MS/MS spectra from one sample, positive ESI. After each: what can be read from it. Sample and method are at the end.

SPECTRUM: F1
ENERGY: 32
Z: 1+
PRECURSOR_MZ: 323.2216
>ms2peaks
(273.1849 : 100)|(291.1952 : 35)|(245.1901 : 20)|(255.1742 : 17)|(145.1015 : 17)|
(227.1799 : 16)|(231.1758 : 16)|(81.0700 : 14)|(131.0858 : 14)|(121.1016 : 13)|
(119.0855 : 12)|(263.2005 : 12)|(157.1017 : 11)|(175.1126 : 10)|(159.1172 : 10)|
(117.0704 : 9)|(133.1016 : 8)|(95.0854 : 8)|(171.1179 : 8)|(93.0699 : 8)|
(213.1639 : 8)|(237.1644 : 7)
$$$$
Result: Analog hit: 4-acetyloxy-8-(3-oxo-2-pent-2-enylcyclopenten-1-yl)octanoic acid | CCC=CCC1=C(CCCCC(CCC(=O)O)OC(C)=O)CCC1=O | [M+H]+ | delta -27.9949 | -CO. Ion C19H31O4+, neutral C19H30O4. The scaffold is a hypothesis. Observed at 10.0 min.
Fragment ions: 81.0700 C6H9+; 93.0699 C7H9+; 95.0854 C7H11+; 119.0855 C9H11+; 121.1016 C9H13+; 131.0858 C10H11+; 133.1016 C10H13+; 145.1015 C11H13+; 157.1017 C12H13+; 159.1172 C12H15+; 171.1179 C13H15+; 175.1126 C12H15O+; 213.1639 C16H21+; 227.1799 C17H23+ (C2H8O4 lost); 237.1644 C18H21+ (CH10O4 lost); 245.1901 C17H25O+ (C2H6O3 lost); 255.1742 C18H23O+ (CH8O3 lost); 263.2005 C17H27O2+ (C2H4O2 lost); 273.1849 C18H25O2+ (CH6O2 lost); 291.1952 C18H27O3+ (CH4O lost)

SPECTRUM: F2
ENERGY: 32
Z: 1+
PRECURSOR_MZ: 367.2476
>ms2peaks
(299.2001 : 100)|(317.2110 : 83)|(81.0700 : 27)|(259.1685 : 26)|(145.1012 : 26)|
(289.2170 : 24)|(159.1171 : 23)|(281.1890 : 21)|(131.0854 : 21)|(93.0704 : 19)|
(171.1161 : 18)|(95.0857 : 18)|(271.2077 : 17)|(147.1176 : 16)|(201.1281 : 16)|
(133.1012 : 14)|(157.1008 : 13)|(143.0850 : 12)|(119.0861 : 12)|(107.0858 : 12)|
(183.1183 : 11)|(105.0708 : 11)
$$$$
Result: Ion formula C21H35O5+; adduct and structure open. Estimated probability 1.00. Observed at 10.0 min.
Fragment ions: 81.0700 C6H9+; 93.0704 C7H9+; 95.0857 C7H11+; 105.0708 C8H9+; 107.0858 C8H11+; 119.0861 C9H11+; 131.0854 C10H11+; 133.1012 C10H13+; 143.0850 C11H11+; 145.1012 C11H13+; 147.1176 C11H15+; 157.1008 C12H13+; 159.1171 C12H15+; 171.1161 C13H15+; 201.1281 C14H17O+; 289.2170 C19H29O2+ (C2H6O3 lost); 299.2001 C20H27O2+ (CH8O3 lost); 317.2110 C20H29O3+ (CH6O2 lost)

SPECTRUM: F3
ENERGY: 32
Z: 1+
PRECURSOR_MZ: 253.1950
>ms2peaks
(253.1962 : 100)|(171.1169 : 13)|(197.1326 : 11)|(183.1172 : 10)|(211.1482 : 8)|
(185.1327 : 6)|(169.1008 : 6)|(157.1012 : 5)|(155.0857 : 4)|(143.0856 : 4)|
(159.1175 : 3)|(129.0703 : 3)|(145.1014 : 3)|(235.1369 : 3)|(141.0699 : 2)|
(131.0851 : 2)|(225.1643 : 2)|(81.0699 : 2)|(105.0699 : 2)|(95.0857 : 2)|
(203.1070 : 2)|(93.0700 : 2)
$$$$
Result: Ion formula C19H25+; adduct and structure open. Estimated probability 1.00. Observed at 10.0 min.
Fragment ions: 81.0699 C6H9+; 93.0700 C7H9+; 95.0857 C7H11+; 105.0699 C8H9+; 129.0703 C10H9+; 131.0851 C10H11+; 141.0699 C11H9+; 143.0856 C11H11+; 145.1014 C11H13+; 155.0857 C12H11+ (C7H14 lost); 157.1012 C12H13+ (C7H12 lost); 159.1175 C12H15+ (C7H10 lost); 169.1008 C13H13+ (C6H12 lost); 171.1169 C13H15+ (C6H10 lost); 183.1172 C14H15+ (C5H10 lost); 185.1327 C14H17+ (C5H8 lost); 197.1326 C15H17+ (C4H8 lost); 211.1482 C16H19+ (C3H6 lost); 225.1643 C17H21+ (C2H4 lost); 253.1962 C19H25+ (precursor)

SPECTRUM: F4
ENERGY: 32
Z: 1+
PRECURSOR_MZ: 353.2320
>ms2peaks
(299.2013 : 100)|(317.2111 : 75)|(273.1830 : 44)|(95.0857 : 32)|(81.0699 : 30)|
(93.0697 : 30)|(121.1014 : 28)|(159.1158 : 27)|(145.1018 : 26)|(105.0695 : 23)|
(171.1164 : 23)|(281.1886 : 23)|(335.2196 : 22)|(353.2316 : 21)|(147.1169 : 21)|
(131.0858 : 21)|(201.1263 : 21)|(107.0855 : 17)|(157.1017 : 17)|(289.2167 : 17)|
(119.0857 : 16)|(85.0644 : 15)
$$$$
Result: Ion formula C20H33O5+; adduct and structure open. Estimated probability 1.00. Observed at 10.0 min.
Fragment ions: 81.0699 C6H9+; 85.0644 C5H9O+; 93.0697 C7H9+; 95.0857 C7H11+; 105.0695 C8H9+; 107.0855 C8H11+; 119.0857 C9H11+; 121.1014 C9H13+; 131.0858 C10H11+; 145.1018 C11H13+; 147.1169 C11H15+; 157.1017 C12H13+; 171.1164 C13H15+; 289.2167 C19H29O2+ (CH2O2 + H2O lost); 299.2013 C20H27O2+ (3 H2O lost); 317.2111 C20H29O3+ (2 H2O lost); 353.2316 C20H33O5+ (precursor)

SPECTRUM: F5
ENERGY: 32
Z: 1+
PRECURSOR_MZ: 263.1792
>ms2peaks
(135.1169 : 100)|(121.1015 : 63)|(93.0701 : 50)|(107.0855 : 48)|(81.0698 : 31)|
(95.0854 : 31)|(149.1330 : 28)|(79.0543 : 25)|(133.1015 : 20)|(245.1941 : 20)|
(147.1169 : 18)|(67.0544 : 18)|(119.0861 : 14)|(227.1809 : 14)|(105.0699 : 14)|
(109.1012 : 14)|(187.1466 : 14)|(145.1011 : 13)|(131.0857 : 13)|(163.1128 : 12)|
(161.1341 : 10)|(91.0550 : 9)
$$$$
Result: Ion formula C20H23+; adduct and structure open. Another ion of the same compound would help confirm this. Estimated probability 0.97. Observed at 10.0 min.
Fragment ions: 67.0544 C5H7+; 79.0543 C6H7+; 81.0698 C6H9+; 91.0550 C7H7+; 93.0701 C7H9+; 95.0854 C7H11+; 105.0699 C8H9+; 107.0855 C8H11+; 109.1012 C8H13+; 119.0861 C9H11+; 121.1015 C9H13+; 131.0857 C10H11+; 133.1015 C10H13+; 135.1169 C10H15+; 145.1011 C11H13+; 147.1169 C11H15+; 149.1330 C11H17+

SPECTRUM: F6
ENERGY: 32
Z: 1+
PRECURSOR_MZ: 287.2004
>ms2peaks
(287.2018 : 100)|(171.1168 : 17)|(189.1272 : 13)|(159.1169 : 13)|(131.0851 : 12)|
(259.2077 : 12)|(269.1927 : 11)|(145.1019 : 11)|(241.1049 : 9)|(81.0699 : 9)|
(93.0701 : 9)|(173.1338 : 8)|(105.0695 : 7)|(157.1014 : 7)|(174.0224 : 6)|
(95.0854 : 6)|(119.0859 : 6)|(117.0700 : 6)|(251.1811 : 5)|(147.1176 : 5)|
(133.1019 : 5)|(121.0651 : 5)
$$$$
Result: Ion formula C19H27O2+; adduct and structure open. Estimated probability 1.00. Observed at 10.0 min.
Fragment ions: 81.0699 C6H9+; 93.0701 C7H9+; 95.0854 C7H11+; 105.0695 C8H9+; 117.0700 C9H9+; 119.0859 C9H11+; 121.0651 C8H9O+; 131.0851 C10H11+; 133.1019 C10H13+; 145.1019 C11H13+; 147.1176 C11H15+; 157.1014 C12H13+; 159.1169 C12H15+; 171.1168 C13H15+; 189.1272 C13H17O+ (C6H10O lost); 287.2018 C19H27O2+ (precursor)

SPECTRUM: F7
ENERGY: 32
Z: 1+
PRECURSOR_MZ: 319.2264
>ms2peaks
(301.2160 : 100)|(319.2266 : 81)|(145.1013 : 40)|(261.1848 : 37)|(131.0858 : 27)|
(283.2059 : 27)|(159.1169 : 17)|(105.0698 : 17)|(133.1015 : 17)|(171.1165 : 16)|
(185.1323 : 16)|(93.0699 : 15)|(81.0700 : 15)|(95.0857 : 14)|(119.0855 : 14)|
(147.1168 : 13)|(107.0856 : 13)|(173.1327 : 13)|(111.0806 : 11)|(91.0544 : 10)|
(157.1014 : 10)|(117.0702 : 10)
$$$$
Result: Ion formula C20H31O3+; adduct and structure open. Estimated probability 1.00. Observed at 10.0 min.
Fragment ions: 81.0700 C6H9+; 91.0544 C7H7+; 93.0699 C7H9+; 95.0857 C7H11+; 105.0698 C8H9+; 107.0856 C8H11+; 111.0806 C7H11O+; 117.0702 C9H9+; 119.0855 C9H11+; 131.0858 C10H11+; 133.1015 C10H13+; 145.1013 C11H13+; 147.1168 C11H15+; 157.1014 C12H13+; 159.1169 C12H15+; 171.1165 C13H15+; 173.1327 C13H17+; 185.1323 C14H17+; 261.1848 C17H25O2+ (C3H6O lost); 283.2059 C20H27O+ (2 H2O lost); 301.2160 C20H29O2+ (H2O lost); 319.2266 C20H31O3+ (precursor)

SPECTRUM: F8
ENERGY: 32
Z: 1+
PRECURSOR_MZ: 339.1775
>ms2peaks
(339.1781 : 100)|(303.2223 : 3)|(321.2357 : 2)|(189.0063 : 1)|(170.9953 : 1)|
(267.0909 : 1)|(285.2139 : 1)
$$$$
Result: No annotation. Observed at 10.0 min.

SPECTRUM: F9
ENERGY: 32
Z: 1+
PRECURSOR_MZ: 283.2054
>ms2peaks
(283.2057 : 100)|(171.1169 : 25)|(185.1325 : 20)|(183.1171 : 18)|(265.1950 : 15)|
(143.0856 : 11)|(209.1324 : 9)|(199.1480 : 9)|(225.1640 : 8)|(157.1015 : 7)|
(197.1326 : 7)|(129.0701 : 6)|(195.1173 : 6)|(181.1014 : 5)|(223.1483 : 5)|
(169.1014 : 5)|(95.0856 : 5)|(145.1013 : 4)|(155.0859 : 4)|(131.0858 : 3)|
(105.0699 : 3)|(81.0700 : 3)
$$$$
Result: Ion formula C20H27O+; adduct and structure open. Estimated probability 1.00. Observed at 10.0 min.
Fragment ions: 81.0700 C6H9+; 95.0856 C7H11+; 105.0699 C8H9+; 129.0701 C10H9+; 131.0858 C10H11+; 143.0856 C11H11+; 145.1013 C11H13+; 155.0859 C12H11+; 157.1015 C12H13+; 169.1014 C13H13+; 171.1169 C13H15+; 181.1014 C14H13+; 183.1171 C14H15+; 185.1325 C14H17+ (C6H10O lost); 195.1173 C15H15+ (C5H12O lost); 197.1326 C15H17+ (C5H10O lost); 199.1480 C15H19+ (C5H8O lost); 209.1324 C16H17+ (C4H10O lost); 223.1483 C17H19+ (C3H8O lost); 225.1640 C17H21+ (C3H6O lost); 265.1950 C20H25+ (H2O lost); 283.2057 C20H27O+ (precursor)

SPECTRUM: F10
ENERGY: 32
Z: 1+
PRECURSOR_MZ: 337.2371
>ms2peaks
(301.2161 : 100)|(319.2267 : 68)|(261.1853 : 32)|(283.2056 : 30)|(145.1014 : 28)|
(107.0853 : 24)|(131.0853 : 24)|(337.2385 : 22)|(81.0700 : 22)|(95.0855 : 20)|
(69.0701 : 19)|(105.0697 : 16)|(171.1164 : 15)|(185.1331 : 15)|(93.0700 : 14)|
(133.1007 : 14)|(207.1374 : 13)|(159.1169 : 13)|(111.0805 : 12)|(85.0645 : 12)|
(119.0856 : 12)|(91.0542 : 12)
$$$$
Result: Ion formula C20H33O4+; adduct and structure open. Estimated probability 1.00. Observed at 10.0 min.
Fragment ions: 69.0701 C5H9+; 81.0700 C6H9+; 85.0645 C5H9O+; 91.0542 C7H7+; 93.0700 C7H9+; 95.0855 C7H11+; 105.0697 C8H9+; 107.0853 C8H11+; 111.0805 C7H11O+; 119.0856 C9H11+; 131.0853 C10H11+; 133.1007 C10H13+; 145.1014 C11H13+; 159.1169 C12H15+; 171.1164 C13H15+; 185.1331 C14H17+; 207.1374 C13H19O2+; 261.1853 C17H25O2+ (C3H8O2 lost); 283.2056 C20H27O+ (3 H2O lost); 301.2161 C20H29O2+ (2 H2O lost); 319.2267 C20H31O3+ (H2O lost); 337.2385 C20H33O4+ (precursor)

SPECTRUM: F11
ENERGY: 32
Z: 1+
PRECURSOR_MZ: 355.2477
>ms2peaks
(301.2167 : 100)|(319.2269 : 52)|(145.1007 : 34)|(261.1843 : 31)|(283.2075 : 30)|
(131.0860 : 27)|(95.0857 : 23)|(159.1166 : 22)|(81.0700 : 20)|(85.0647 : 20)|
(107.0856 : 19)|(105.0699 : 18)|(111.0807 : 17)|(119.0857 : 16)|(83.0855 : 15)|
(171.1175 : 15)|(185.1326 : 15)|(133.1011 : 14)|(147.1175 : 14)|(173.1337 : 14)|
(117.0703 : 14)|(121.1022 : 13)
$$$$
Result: Ion formula C20H35O5+; adduct and structure open. Estimated probability 1.00. Observed at 10.0 min.
Possible structures for C20H34O5 [M+H]+ (probability): CC1CCC2(CO)C(C(=O)O)=CCCC2C1(C)CCC(CO)CCO (0.06); dinoprost, CCCCCC(O)C=CC1C(O)CC(O)C1CC=CCCCC(=O)O (0.05); not listed (0.89)
Fragment ions: 81.0700 C6H9+; 83.0855 C6H11+; 85.0647 C5H9O+; 95.0857 C7H11+; 105.0699 C8H9+; 107.0856 C8H11+; 111.0807 C7H11O+; 117.0703 C9H9+; 119.0857 C9H11+; 121.1022 C9H13+; 131.0860 C10H11+; 133.1011 C10H13+; 145.1007 C11H13+; 147.1175 C11H15+; 159.1166 C12H15+; 171.1175 C13H15+; 185.1326 C14H17+; 261.1843 C17H25O2+ (C3H10O3 lost); 301.2167 C20H29O2+ (3 H2O lost); 319.2269 C20H31O3+ (2 H2O lost)

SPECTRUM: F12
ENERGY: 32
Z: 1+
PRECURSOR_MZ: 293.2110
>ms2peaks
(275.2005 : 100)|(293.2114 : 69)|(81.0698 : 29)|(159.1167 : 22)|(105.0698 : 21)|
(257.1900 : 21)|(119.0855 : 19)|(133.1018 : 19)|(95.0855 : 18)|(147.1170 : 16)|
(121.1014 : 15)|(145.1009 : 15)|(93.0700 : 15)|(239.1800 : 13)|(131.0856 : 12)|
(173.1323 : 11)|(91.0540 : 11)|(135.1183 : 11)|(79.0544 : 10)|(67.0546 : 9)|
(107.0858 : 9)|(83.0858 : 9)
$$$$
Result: Ion formula C18H29O3+; adduct and structure open. Estimated probability 0.99. Observed at 10.0 min.
Fragment ions: 67.0546 C5H7+; 79.0544 C6H7+; 81.0698 C6H9+; 83.0858 C6H11+; 91.0540 C7H7+; 93.0700 C7H9+; 95.0855 C7H11+; 105.0698 C8H9+; 107.0858 C8H11+; 119.0855 C9H11+; 121.1014 C9H13+; 131.0856 C10H11+; 133.1018 C10H13+; 145.1009 C11H13+; 147.1170 C11H15+; 159.1167 C12H15+; 173.1323 C13H17+; 239.1800 C18H23+ (3 H2O lost); 257.1900 C18H25O+ (2 H2O lost); 275.2005 C18H27O2+ (H2O lost); 293.2114 C18H29O3+ (precursor)

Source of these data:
Organism or sample type: Homo sapiens
MS platform: Thermo Q Exactive HF-X Orbitrap
Sample: birth outcome: Live birth; clinical group: normal semen quality; material: seminal plasma; chromatography: Reversed phase; Acquity UPLC HSS T3 C18 (100 x 2.1mm, 1.8um)
Dataset: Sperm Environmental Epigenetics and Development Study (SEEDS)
